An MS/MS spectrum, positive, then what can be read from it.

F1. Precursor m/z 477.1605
95.8956 (4), 113.0592 (12, C6H9O2+), 127.0749 (31, C7H11O2+), 131.0696 (10, C6H11O3+), 143.0334 (100, C6H7O4+), 145.0855 (75, C7H13O3+), 151.0407 (4), 200.2439 (4), 365.1154 (5), 408.3414 (5)
Annotation: Tentative composition C20H29O13+. Confidence 0.87. Retention time: 553 s.

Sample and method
Sample origin: Sorghum bicolor
MS platform: Orbitrap Fusion
Study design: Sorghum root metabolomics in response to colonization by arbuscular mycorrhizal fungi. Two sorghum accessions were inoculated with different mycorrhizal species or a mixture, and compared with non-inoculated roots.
Material: root
Method: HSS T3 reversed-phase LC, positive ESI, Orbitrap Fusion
Strain: accession PI29
Project: Sorghum Root Metabolomics
MassIVE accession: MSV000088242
